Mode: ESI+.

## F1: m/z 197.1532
67.0545 24 C5H7+
69.0701 10 C5H9+
81.0699 65 C6H9+
93.0698 12 C7H9+
95.0854 60 C7H11+
105.0698 16 C8H9+ loss of C4H12O2
107.0855 9 C8H11+ loss of C4H10O2
109.1010 13 C8H13+ loss of C4H8O2
119.0854 27 C9H11+ loss of C3H10O2
133.1010 22 C10H13+ loss of C2H8O2
135.1167 23 C10H15+ loss of C2H6O2
137.1324 100 C10H17+ loss of C2H4O2
161.1324 60 C12H17+ loss of 2 H2O
179.1428 39 C12H19O+ loss of H2O
What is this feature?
Composition C12H21O2+; not identified further. Estimated probability 1.00. Eluted at 239 s.

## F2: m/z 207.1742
81.0700 34 C6H9+
83.0855 18 C6H11+
84.9597 20
93.0698 21 C7H9+
95.0854 41 C7H11+
107.0854 25 C8H11+
109.1011 28 C8H13+ loss of C6H10O
119.0854 36 C9H11+ loss of C5H12O
121.1010 21 C9H13+ loss of C5H10O
133.1010 50 C10H13+ loss of C4H10O
147.1167 30 C11H15+ loss of C3H8O
161.1322 19 C12H17+ loss of C2H6O
189.1636 91 C14H21+ loss of H2O
207.1742 100 C14H23O+ (precursor)
What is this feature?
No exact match. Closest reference: b-Caryophyllene oxide, C=C1CCC2OC2(C)CCC2C1CC2(C)C ([M+H]+ 221.1900), shifted by -14.0157 (-CH2). (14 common, 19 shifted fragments) Likely C14H22O, observed as [M+H]+. Suggests one CH2 fewer (demethylated form or lower homolog). The link is tentative. Eluted at 253 s.

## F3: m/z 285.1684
81.0699 44 C6H9+
85.0284 42
93.0697 36 C7H9+
95.0855 35 C7H11+
105.0699 31 C8H9+
107.0855 32 C8H11+
109.1011 42 C8H13+
119.0854 30 C9H11+
133.1012 66 C10H13+
149.1326 27 C11H17+
185.1321 32 C14H17+
203.1430 56 C14H19O+ loss of CH6O4
221.1538 76 C14H21O2+ loss of CH2O2 + H2O
249.1483 100 C15H21O3+ loss of 2 H2O
What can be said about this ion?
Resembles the [M+H]+ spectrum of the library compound (O=C(O)CCCCCCCCCCC(=O)CCCCC(=O)O, m/z 315.2166); the precursor differs by -C2H6. 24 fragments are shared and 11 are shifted. Ion C15H25O5+, neutral C15H24O5. The scaffold is a hypothesis. Eluted at 242 s.

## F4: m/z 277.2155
67.0545 60 C5H7+
81.0700 79 C6H9+
93.0699 82 C7H9+
95.0854 100 C7H11+
107.0854 80 C8H11+
109.1011 63 C8H13+
121.1010 99 C9H13+
131.0854 59 C10H11+
135.1165 83 C10H15+
149.0962 75 C10H13O+
231.1378 77
241.1221 57
259.1326 96
277.2147 90 C18H29O2+ (precursor)
Which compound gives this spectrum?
Composition C18H29O2+; not identified further. Estimated probability 1.00. Eluted at 237 s.

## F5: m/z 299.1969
69.0701 19 C5H9+
83.0604 12 C4H7N2+
84.0444 36 C4H6NO+
85.0284 7 C4H5O2+
93.0698 6 C7H9+
101.0709 16 C4H9N2O+
107.0854 6 C8H11+
129.0657 29 C5H9N2O2+
130.0498 100 C5H8NO3+
135.1167 12 C10H15+
147.0763 37 C5H11N2O3+
153.1273 23 C10H17O+
170.1538 8 C10H20NO+
299.1962 6 C15H27N2O4+ (precursor)
Best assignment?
Composition C15H27N2O4+; not identified further. Estimated probability 1.00. Eluted at 248 s.

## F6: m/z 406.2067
79.0544 9 C6H7+
81.0699 10 C6H9+
93.0699 15 C7H9+
95.0855 10 C7H11+
107.0854 9 C8H11+
109.1011 9 C8H13+
125.0596 11 C7H9O2+
135.1167 81 C10H15+
143.0702 15 C7H11O3+
149.1323 10 C11H17+
153.1273 100 C10H17O+
177.1273 27 C12H17O+
195.1378 71 C12H19O2+
213.1484 34 C12H21O3+
What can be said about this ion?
Ion C18H32NO9+, likely [M+NH4]+ of C18H28O9; structure open. Estimated probability 0.99. Eluted at 245 s.

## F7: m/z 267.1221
93.0699 11 C7H9+
107.0854 9 C8H11+
121.0647 8 C8H9O+
121.1012 8 C9H13+
149.0600 7 C9H9O2+
149.0961 9 C10H13O+
165.0546 100 C9H9O3+
189.0909 12 C12H13O2+ loss of C2H6O3
193.0495 47 C10H9O4+ loss of C4H10O
203.1064 15 C13H15O2+ loss of CH2O2 + H2O
207.1015 32 C12H15O3+ loss of C2H4O2
211.0601 43 C10H11O5+ loss of C4H8
231.1016 8 C14H15O3+ loss of 2 H2O
267.1218 10 C14H19O5+ (precursor)
Annotation?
Composition C14H19O5+; not identified further. Estimated probability 1.00. Eluted at 256 s.

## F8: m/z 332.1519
69.0701 4 C5H9+
81.0337 4
81.0700 5 C6H9+
84.0444 20 C4H6NO+
93.0698 4
95.0492 4
95.0855 3
107.0853 4
118.0319 3
130.0498 100 C5H8NO3+
133.1010 4
151.1117 10 C10H15O+
226.1261 5 C12H20NOS+
279.1594 4
Best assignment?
Ion C15H26NO5S+, likely [M+H]+ of C15H25NO5S; structure open. Estimated probability 0.97. Eluted at 255 s.

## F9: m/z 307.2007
55.0547 3
81.0700 1
83.0856 4 C6H11+
95.0854 1
122.0963 35 C8H12N+
126.0912 7 C7H12NO+
164.1069 10 C10H14NO+
180.1020 1
182.1175 100 C10H16NO2+
183.1209 5
247.1804 17 C15H23N2O+ loss of C2H4O2
248.1837 2
289.1862 2
307.1995 9 C17H27N2O3+ (precursor)
Which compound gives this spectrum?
Tentative composition C17H27N2O3+. Estimated probability 0.51. Eluted at 246 s.

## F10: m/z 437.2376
67.0545 17 C5H7+
69.0701 16 C5H9+
81.0699 47 C6H9+
83.0856 27 C6H11+
95.0854 60 C7H11+
97.1011 35 C7H13+
109.1011 52 C8H13+
123.1167 38 C9H15+
133.1010 22 C10H13+
179.1792 31 C13H23+
189.1636 83 C14H21+
197.1898 78 C13H25O+
207.1742 100 C14H23O+
225.1847 87 C14H25O2+
What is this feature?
Ion C20H37O10+, likely [M+H]+ of C20H36O10; structure open. Class: Fatty Acyls. Estimated probability 0.97. Eluted at 253 s.

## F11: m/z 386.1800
60.0812 16
79.0543 7 C6H7+
81.0700 13 C6H9+
85.0284 100 C4H5O2+
91.0542 10 C7H7+
93.0698 9 C7H9+
95.0854 9 C7H11+
105.0698 19 C8H9+
107.0855 10 C8H11+
109.1012 8 C8H13+
119.0854 11 C9H11+
133.1010 8 C10H13+
147.1167 42 C11H15+
189.1638 10 C14H21+
Best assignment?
Ion C18H28NO8+, likely [M+NH4]+ of C18H24O8; structure open. Estimated probability 0.94. Eluted at 256 s.

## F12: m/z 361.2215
81.0700 19 C6H9+
85.0284 100 C4H5O2+
95.0854 17 C7H11+
107.0854 15 C8H11+
121.1012 19 C9H13+
135.0804 14 C9H11O+
201.1272 15
219.1379 21
237.1482 19
255.1584 24 C14H23O4+
261.1843 20 C17H25O2+
271.1684 17 C18H23O2+ loss of H10O5
289.1791 52 C18H25O3+ loss of H8O4
307.1891 25 C18H27O4+ loss of 3 H2O
Annotation?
Ion C18H33O7+, likely [M+H]+ of C18H32O7; structure open. Estimated probability 0.96. Eluted at 234 s.

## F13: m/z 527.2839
95.0855 7 C7H11+
135.1167 8 C10H15+
141.0181 33 C6H5O4+
149.1323 15 C11H17+
159.1169 8 C12H15+
251.1623 7
255.2104 8 C19H27+
279.2091 9 C21H27+
297.2202 15 C21H29O+
315.2311 23 C21H31O2+
333.2419 100 C21H33O3+
334.2452 11
351.2137 7
351.2527 21 C21H35O4+
Annotation?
Ion C27H43O10+, likely [M+H]+ of C27H42O10; structure open. Class: Steroids and steroid derivatives. Estimated probability 0.95. Eluted at 240 s.
Chance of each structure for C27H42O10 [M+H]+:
CC12CC(=O)C3C(CCC4CC(OC5OC(C(=O)O)C(O)C(O)C5O)CCC43C)C1CCC2C(O)CO (8%)
CC12CCC(O)CC1CCC1C2CCC2(C)C1CCC2(O)C(=O)COC1OC(C(=O)O)C(O)C(O)C1O (4%)
something else (88%)

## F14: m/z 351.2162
81.0700 70 C6H9+
95.0855 94 C7H11+
107.0855 91 C8H11+
109.1011 47 C8H13+
119.0855 56 C9H11+
121.1011 60 C9H13+
123.1167 45 C9H15+
133.1012 50 C10H13+
145.1013 48 C11H13+
159.1169 57 C12H15+
303.1941 72 C19H27O3+ loss of CH4O2
315.1952 64 C20H27O3+ loss of 2 H2O
321.2054 100 C19H29O4+ loss of CH2O
351.2160 60 C20H31O5+ (precursor)
Annotation?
Composition C20H31O5+; not identified further. Estimated probability 0.99. Eluted at 247 s.

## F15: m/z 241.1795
67.0546 40 C5H7+
69.0702 39 C5H9+
81.0700 63 C6H9+
93.0699 81 C7H9+
95.0855 83 C7H11+
107.0855 65 C8H11+
109.1011 60 C8H13+
121.1011 100 C9H13+
135.1168 40 C10H15+
163.1480 46 C12H19+ loss of C2H6O3
177.1639 79 C13H21+ loss of CH2O2 + H2O
187.1482 75 C14H19+ loss of 3 H2O
205.1587 68 C14H21O+ loss of 2 H2O
223.1694 67 C14H23O2+ loss of H2O
What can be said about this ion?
Composition C14H25O3+; not identified further. Estimated probability 0.99. Eluted at 241 s.

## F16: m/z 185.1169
84.9597 29
87.0441 25 C4H7O2+ loss of C6H10O
93.0698 29 C7H9+ loss of C3H8O3
97.0647 26 C6H9O+ loss of C4H8O2
107.0854 58 C8H11+ loss of C2H6O3
113.0596 100 C6H9O2+ loss of C4H8O
121.1011 64 C9H13+ loss of CH2O2 + H2O
125.0960 70 C8H13O+ loss of C2H4O2
125.1071 19
126.0912 79
131.0855 22 C10H11+ loss of 3 H2O
139.1116 59 C9H15O+ loss of CH2O2
149.0961 40 C10H13O+ loss of 2 H2O
167.1066 38 C10H15O2+ loss of H2O
What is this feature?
Composition C10H17O3+; not identified further. Estimated probability 1.00. Eluted at 254 s.

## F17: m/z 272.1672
67.0545 65 C5H7+
81.0699 64 C6H9+
85.0107 49 C4H5S+
93.0698 75 C7H9+
95.0854 65 C7H11+
107.0855 38 C8H11+
109.1011 42 C8H13+
115.0575 55 C6H11S+
127.0211 100 C6H7OS+
133.1010 31 C10H13+
135.1167 90 C10H15+
145.0317 82 C6H9O2S+
195.1204 35 C12H19S+ loss of C2H7NO2
255.1407 100 C14H23O2S+ loss of NH3
Best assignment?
Composition C14H26NO2S+; not identified further. Estimated probability 0.93. Eluted at 249 s.

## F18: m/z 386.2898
60.0811 16 C3H10N+
81.0700 14 C6H9+
85.0284 100 C4H5O2+
91.0542 13 C7H7+
93.0698 13 C7H9+
95.0855 12 C7H11+
105.0698 24 C8H9+
107.0854 11 C8H11+
119.0854 12 C9H11+
137.0596 15 C8H9O2+
147.1167 50 C11H15+
175.1116 14 C12H15O+
193.1223 15 C12H17O2+
386.2883 59 C21H40NO5+ (precursor)
What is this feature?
Lipid: CAR 14:1;O (C21H39NO5, [M+H]+). Eluted at 254 s.

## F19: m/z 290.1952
61.0400 13
81.0699 13 C6H9+
111.0802 12 C7H11O+
147.1168 22 C11H15+
165.1275 11 C11H17O+
167.1430 42 C11H19O+
191.1427 14 C13H19O+ loss of CH9NO4
201.0545 17
219.1380 30 C14H19O2+ loss of H9NO3
227.1638 13 C13H23O3+ loss of CH5NO2
229.1432 55 C12H21O4+ loss of C2H7NO
230.1467 14
237.1484 57 C14H21O3+ loss of 2 H2O + NH3
255.1587 100 C14H23O4+ loss of H2O + NH3
Identity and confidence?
Ion C14H28NO5+, likely [M+NH4]+ of C14H24O5; structure open. Estimated probability 0.99. Eluted at 241 s.

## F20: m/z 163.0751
55.0183 8 C3H3O+
67.0545 5 C5H7+ loss of C5H4O2
79.0543 22 C6H7+ loss of C4H4O2
83.0128 13 C4H3O2+ loss of C6H8
91.0542 7 C7H7+ loss of C3H4O2
93.0698 6 C7H9+ loss of C3H2O2
107.0490 16 C7H7O+ loss of C3H4O
107.0855 10 C8H11+ loss of C2O2
115.0542 5 C9H7+ loss of CH4O2
117.0698 13 C9H9+ loss of CH2O2
134.0361 8 C8H6O2+•
135.0803 12 C9H11O+ loss of CO
141.0250 4
163.0753 100 C10H11O2+ (precursor)
Which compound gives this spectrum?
Composition C10H11O2+; not identified further. Estimated probability 1.00. Eluted at 243 s.

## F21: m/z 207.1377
61.0400 40
84.9596 53
91.0540 35 C7H7+
105.0700 62 C8H9+
119.0854 60 C9H11+ loss of C4H8O2
133.1010 52 C10H13+ loss of C3H6O2
147.0801 89 C10H11O+ loss of C3H8O
147.1168 100 C11H15+ loss of C2H4O2
161.0961 78 C11H13O+ loss of C2H6O
161.1329 49 C12H17+ loss of CH2O2
189.0904 46
189.1273 68 C13H17O+ loss of H2O
190.1073 39
207.1382 90 C13H19O2+ (precursor)
What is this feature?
Composition C13H19O2+; not identified further. Estimated probability 1.00. Eluted at 230 s.

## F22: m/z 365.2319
81.0699 19 C6H9+
93.0699 19 C7H9+
95.0856 19 C7H11+
107.0854 21 C8H11+
147.1167 22 C11H15+
149.1325 48 C11H17+
225.1639 24
243.1742 25 C17H23O+
269.1896 32 C19H25O+ loss of C2H8O4
293.1892 17 C21H25O+ loss of H8O4
299.1996 28 C20H27O2+ loss of CH6O3
311.1996 42 C21H27O2+ loss of 3 H2O
329.2106 100 C21H29O3+ loss of 2 H2O
347.2217 73 C21H31O4+ loss of H2O
Which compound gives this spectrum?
Composition C21H33O5+; not identified further. Class: Steroids and steroid derivatives. Estimated probability 1.00. Eluted at 230 s.

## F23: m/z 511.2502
60.0812 7
81.0700 4 C6H9+
85.0284 28 C4H5O2+
93.0699 4 C7H9+
114.0660 4
119.0854 6 C9H11+
130.0864 8
132.0113 8
144.1018 16
145.0493 5 C6H9O4+
308.1667 9
317.2088 13 C18H30NaO3+
335.2187 100 C18H32NaO4+
336.2212 8
Which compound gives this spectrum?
Ion C24H40NaO10+, likely [M+Na]+ of C24H40O10; structure open. Estimated probability 0.92. Eluted at 250 s.

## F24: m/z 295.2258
61.0400 32
71.0858 45 C5H11+
81.0701 38 C6H9+
93.0698 42 C7H9+
95.0854 39 C7H11+
99.0803 51 C6H11O+
121.1010 37 C9H13+
133.1011 34 C10H13+
135.1169 33 C10H15+
145.1010 100 C11H13+
241.1948 36 C18H25+ loss of 3 H2O
259.1689 43
259.2050 47 C18H27O+ loss of 2 H2O
277.2155 48 C18H29O2+ loss of H2O
Identity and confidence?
Composition C18H31O3+; not identified further. Estimated probability 1.00. Eluted at 257 s.

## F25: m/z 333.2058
81.0700 86 C6H9+
93.0699 57 C7H9+
95.0855 72 C7H11+
107.0856 75 C8H11+
109.1012 58 C8H13+
119.0855 60 C9H11+
121.1012 62 C9H13+
122.0269 70
133.1012 69 C10H13+
159.1172 53 C12H15+
187.1481 57 C14H19+
233.1533 55 C15H21O2+
261.1481 100 C16H21O3+ loss of C4H8O
279.1578 69 C16H23O4+ loss of C4H6
What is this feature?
Composition C20H29O4+; not identified further. Estimated probability 1.00. Eluted at 248 s.

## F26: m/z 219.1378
81.0701 20 C6H9+
91.0542 24 C7H7+
95.0853 21 C7H11+
105.0697 23 C8H9+
117.0698 23 C9H9+
121.0647 33 C8H9O+ loss of C6H10O
131.0855 32 C10H11+ loss of C4H8O2
135.0802 33 C9H11O+ loss of C5H8O
145.1012 24 C11H13+ loss of C3H6O2
159.1167 54 C12H15+ loss of C2H4O2
173.1324 36 C13H17+ loss of CH2O2
183.1167 32 C14H15+ loss of 2 H2O
201.1272 60 C14H17O+ loss of H2O
219.1376 100 C14H19O2+ (precursor)
Which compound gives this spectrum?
Composition C14H19O2+; not identified further. Estimated probability 1.00. Eluted at 251 s.

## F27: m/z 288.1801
81.0700 19 C6H9+
85.0284 36 C4H5O2+
95.0854 21 C7H11+
109.1012 13 C8H13+
121.1011 21 C9H13+
147.1167 19 C11H15+
161.1324 26 C12H17+
171.1167 31 C13H15+
189.1272 48 C13H17O+ loss of CH9NO4
203.0700 24
207.1378 62 C13H19O2+ loss of CH7NO3
217.1222 38 C14H17O2+ loss of H9NO3
235.1328 100 C14H19O3+ loss of 2 H2O + NH3
253.1430 54 C14H21O4+ loss of H2O + NH3
Annotation?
Ion C14H26NO5+, likely [M+NH4]+ of C14H22O5; structure open. Estimated probability 0.95. Eluted at 228 s.

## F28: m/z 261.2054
67.0546 31 C5H7+
69.0702 22 C5H9+
81.0700 68 C6H9+
83.0856 25 C6H11+
95.0855 88 C7H11+
97.1011 34 C7H13+
107.0855 20 C8H11+
109.1011 54 C8H13+
123.1167 38 C9H15+
133.1011 29 C10H13+
189.1638 46 C14H21+ loss of H8O4
197.1899 100 C13H25O+ loss of CH2O2 + H2O
200.2009 22
207.1742 28 C14H23O+ loss of 3 H2O
Best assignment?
Ion C14H29O4+, likely [M+H]+ of C14H28O4; structure open. Estimated probability 1.00. Eluted at 254 s.
Chance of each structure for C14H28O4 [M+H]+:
2,14-dihydroxytetradecanoic acid, O=C(O)C(O)CCCCCCCCCCCCO (43%)
something else (57%)

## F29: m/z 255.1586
81.0699 25 C6H9+
85.0284 100 C4H5O2+
93.0698 28 C7H9+
95.0854 33 C7H11+
107.0854 20 C8H11+
121.0647 21 C8H9O+
135.0802 23 C9H11O+
162.1124 31
173.1324 25 C13H17+ loss of CH6O4
191.1427 25 C13H19O+ loss of CH2O2 + H2O
195.1013 21 C11H15O3+ loss of C3H8O
201.1272 30 C14H17O+ loss of 3 H2O
219.1380 52 C14H19O2+ loss of 2 H2O
237.1482 22 C14H21O3+ loss of H2O
Annotation?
Composition C14H23O4+; not identified further. Estimated probability 0.99. Eluted at 245 s.

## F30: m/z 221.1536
81.0700 28 C6H9+
93.0698 30 C7H9+
95.0854 33 C7H11+
105.0335 28 C7H5O+
105.0698 59 C8H9+
107.0855 28 C8H11+
119.0854 73 C9H11+
133.1010 37 C10H13+ loss of C4H8O2
161.1324 100 C12H17+ loss of C2H4O2
175.1480 58 C13H19+ loss of CH2O2
185.1324 30 C14H17+ loss of 2 H2O
193.1585 83 C13H21O+ loss of CO
203.1432 47 C14H19O+ loss of H2O
221.1536 76 C14H21O2+ (precursor)
Identity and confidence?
Composition C14H21O2+; not identified further. Estimated probability 1.00. Eluted at 246 s.

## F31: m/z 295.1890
69.0702 38 C5H9+
81.0700 46 C6H9+
93.0699 61 C7H9+
95.0854 48 C7H11+
105.0698 36 C8H9+
107.0855 49 C8H11+
119.0855 49 C9H11+
121.1010 41 C9H13+
135.1166 37 C10H15+
149.0962 55 C10H13O+
153.1274 36 C10H17O+
161.0961 38 C11H13O+
259.1330 36
259.1690 100 C17H23O2+ loss of 2 H2O
What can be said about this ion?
Composition C17H27O4+; not identified further. Estimated probability 0.96. Eluted at 233 s.

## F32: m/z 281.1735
81.0700 29 C6H9+
93.0698 25 C7H9+
95.0854 33 C7H11+
105.0698 22 C8H9+
107.0854 25 C8H11+
119.0854 29 C9H11+
121.1012 25 C9H13+
133.1010 30 C10H13+
189.1636 20 C14H21+ loss of C2H4O4
199.1479 33 C15H19+ loss of CH6O4
217.1586 43 C15H21O+ loss of CH2O2 + H2O
235.1690 81 C15H23O2+ loss of CH2O2
263.1636 100 C16H23O3+ loss of H2O
281.1714 45 C16H25O4+ (precursor)
What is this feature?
Composition C16H25O4+; not identified further. Estimated probability 1.00. Eluted at 256 s.

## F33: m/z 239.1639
67.0546 11 C5H7+
81.0699 14 C6H9+
93.0697 10 C7H9+
95.0854 17 C7H11+
105.0698 18 C8H9+
119.0854 28 C9H11+
133.1011 15 C10H13+
151.0752 19 C9H11O2+ loss of C5H12O
161.1324 13
163.0752 16
175.1481 40 C13H19+ loss of CH2O2 + H2O
193.1585 76 C13H21O+ loss of CH2O2
203.1431 18 C14H19O+ loss of 2 H2O
221.1536 100 C14H21O2+ loss of H2O
Annotation?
Level 3: C14H22O3 | [M+H]+ | 3,4-Dimethyl-5-pentyl-2-furanpropanoic acid or isomer | CCCCCc1oc(CCC(=O)O)c(C)c1C. Eluted at 245 s.

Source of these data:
Species: Homo sapiens
Instrument: Q Exactive
Preparation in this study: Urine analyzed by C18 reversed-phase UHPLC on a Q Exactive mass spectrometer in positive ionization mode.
Run details: material: urine; clinical group: healthy; method: C18 RP-UHPLC positive mode, Q Exactive
Title: SEED Grants - - Urine
Tags: GNPS, Urine, SEED Grants, Metabolomics
